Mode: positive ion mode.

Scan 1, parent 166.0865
120.0810	999	C8H10N+ phenylalanine immonium
103.0545	788	C8H7+ loss of CH5NO2
105.0462	145
121.0848	98
84.9603	78
91.0547	70	C7H7+ benzyl/tropylium
93.0699	58	C7H9+ loss of C2H3NO2
104.0588	53
107.0496	53	C7H7O+ loss of C2H5NO
95.0495	49	C6H7O+ loss of C3H5NO
79.0560	49	C6H7+ loss of C3H5NO2
77.0385	40
119.0726	31
96.0510	25
163.0290	21
122.0960	21
What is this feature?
Neutral formula C9H11NO2 ([M+H]+); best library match Phenylalanine, SMILES NC(Cc1ccccc1)C(=O)O. Stereochemistry is not determined. RT = 0.5 min

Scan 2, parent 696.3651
159.0977	999
351.1469	594
368.1760	431	C24H22N3O+
329.1962	321	C16H24F3N4+
228.1447	285	C7H17F3N5+
143.1238	282	C9H16F+
171.1193	264	C10H16FO+
696.3665	250	C40H45F3N7O+ precursor
311.1835	245
497.2678	240
288.1495	210
487.2876	194
260.1479	160	C16H19FNO+
352.1510	153
369.1801	144
283.1857	142
515.2833	128
301.2018	126	C17H25N4O+
299.1625	125
327.1579	121
469.2771	118
230.1243	116
Identity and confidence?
Level 4: C40H44F3N7O | [M+H]+. RT = 3.3 min

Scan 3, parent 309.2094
165.0930	999	C10H13O2+
179.1089	183	C11H15O2+
193.1250	164	C12H17O2+
166.0954	104
263.2030	56	C17H27O2+ loss of CH2O2
105.0348	47	C7H5O+
123.0448	43	C7H7O2+
151.1142	43
107.0871	37
245.1919	36
291.1994	30
109.0300	29
180.1127	29
165.1257	26
125.0962	25
179.1459	24
119.0868	24
135.0808	23
79.0567	23
205.1618	21
Annotation?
Ion C18H29O4+, likely [M+H]+ of C18H28O4; structure open. (p = 0.97). RT = 6.5 min

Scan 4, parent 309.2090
165.0925	999	C10H13O2+
179.1062	206	C11H15O2+
193.1260	154
192.1415	150
166.0945	121
105.0355	98	C7H5O+
149.0630	79
83.0508	78	C5H7O+
247.2053	77	C17H27O+ loss of CH2O3
107.0868	76	C8H11+
151.1112	76	C10H15O+
135.0818	73	C9H11O+
307.1631	68
245.1923	65	C17H25O+ loss of CH2O2 + H2O
215.0269	61
123.0464	57
93.0700	50	C7H9+
163.1153	50
263.2029	50	C17H27O2+ loss of CH2O2
109.0652	49	C7H9O+
109.0288	46	C6H5O2+
137.0983	44	C9H13O+
What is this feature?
Ion C18H29O4+, likely [M+H]+ of C18H28O4; structure open. (p = 0.93). RT = 6.5 min

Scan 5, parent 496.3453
184.0751	999
104.1082	231	C5H14NO+
496.3450	185	C24H51NO7P+ precursor
86.0985	71	C5H12N+
185.0781	70
125.0006	65	C2H6O4P+
478.3372	42
313.2754	39
258.1104	21
105.1128	21
What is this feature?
The ion is C24H51NO7P+. (p = 0.99). RT = 6.5 min

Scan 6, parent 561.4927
561.4929	999	C36H65O4+ precursor
543.4818	127	C36H63O3+ loss of H2O
419.3918	107	C28H51O2+
307.2665	103	C20H35O2+
95.0867	91	C7H11+
405.3760	87	C27H49O2+
293.2488	78	C19H33O2+
321.2810	73	C21H37O2+
463.3826	67	C29H51O4+ loss of C7H14
449.3650	64	C28H49O4+
81.0710	64	C6H9+
109.1015	60	C8H13+
165.1652	45	C12H21+
544.4839	45
445.3692	44	C29H49O3+
279.2331	41	C18H31O2+
391.3616	41	C26H47O2+
123.1180	41	C9H15+
137.1348	40
121.1024	40	C9H13+
209.1546	39	C13H21O2+
559.3848	39
What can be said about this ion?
The ion is C36H65O4+. Class: Fatty Acyls. (p = 1.00). RT = 6.7 min

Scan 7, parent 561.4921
561.4931	999	C36H65O4+ precursor
543.4824	113	C36H63O3+ loss of H2O
307.2645	100	C20H35O2+
95.0866	85	C7H11+
419.3920	79	C28H51O2+
321.2801	78	C21H37O2+
449.3647	77	C28H49O4+
433.4066	68	C29H53O2+
293.2488	63	C19H33O2+
109.1017	49	C8H13+
81.0707	47	C6H9+
525.4697	47	C36H61O2+ loss of 2 H2O
559.3887	45
435.3487	44	C27H47O4+
135.1165	42	C10H15+
431.3554	42	C28H47O3+
544.4835	41
405.3761	40	C27H49O2+
431.3905	39	C29H51O2+
159.1183	38	C12H15+
209.1543	37	C13H21O2+
413.3484	35
Which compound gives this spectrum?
The ion is C36H65O4+. Class: Fatty Acyls. (p = 1.00). RT = 6.8 min

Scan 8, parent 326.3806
326.3806	999	C22H48N+ precursor
186.2229	217	C12H28N+
187.2261	32
184.2063	21	C12H26N+
Identity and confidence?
[M]+ of C22H48N: Didecyl-dimethylammonium, CCCCCCCCCC[N+](C)(C)CCCCCCCCCC, or an isomer much like it. Class: Organonitrogen compounds. (p = 0.96). RT = 7.9 min.
Possible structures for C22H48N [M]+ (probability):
Didecyl-dimethylammonium, CCCCCCCCCC[N+](C)(C)CCCCCCCCCC, p=0.96
not listed, p=0.04

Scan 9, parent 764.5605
184.0728	999	C5H15NO4P+
117.0906	656	C6H13O2+
175.1319	400	C9H19O3+
108.0855	353
115.0749	266	C6H11O2+
157.1224	236	C9H17O2+
137.1068	229
233.1729	178	C12H25O4+
87.0449	163	C4H7O2+
99.0812	146	C6H11O+
185.0775	129
337.1019	114
166.1273	90
101.0983	81
761.5823	76
291.2148	70
309.2276	65
176.1346	64
349.2629	60
425.3122	57
367.2708	56
116.0787	47
What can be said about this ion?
[M+H]+ of PC O-36:6, C44H78NO7P (rule-based lipid annotation). Only the total of carbons and double bonds is known. RT = 9.7 min

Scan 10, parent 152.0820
110.0711	999	C5H8N3+ loss of C2H2O
109.0760	645	C6H9N2+ loss of HNCO
122.0831	403
124.0859	389	C6H10N3+ loss of CO
125.1066	353
136.0965	340
135.0902	254
135.0549	170	C7H7N2O+ loss of NH3
107.0713	156
96.0814	151	C6H10N+ loss of CN2O
152.0822	146	C7H10N3O+ precursor
83.0612	145	C4H7N2+ loss of C3H3NO
94.0666	138	C6H8N+ loss of CH2N2O
150.0880	138
Identity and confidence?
The ion is C7H10N3O+. (p = 0.91). RT = 12.1 min

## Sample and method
Sample origin: Homo sapiens
MS platform: maXis
Study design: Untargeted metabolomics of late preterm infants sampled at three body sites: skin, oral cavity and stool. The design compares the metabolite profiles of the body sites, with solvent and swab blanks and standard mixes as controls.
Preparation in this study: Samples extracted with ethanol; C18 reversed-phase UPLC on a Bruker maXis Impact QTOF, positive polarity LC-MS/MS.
Material: oral cavity swab
Clinical group: healthy late preterm infant
Method: C18 RP-UPLC maXis Impact positive mode
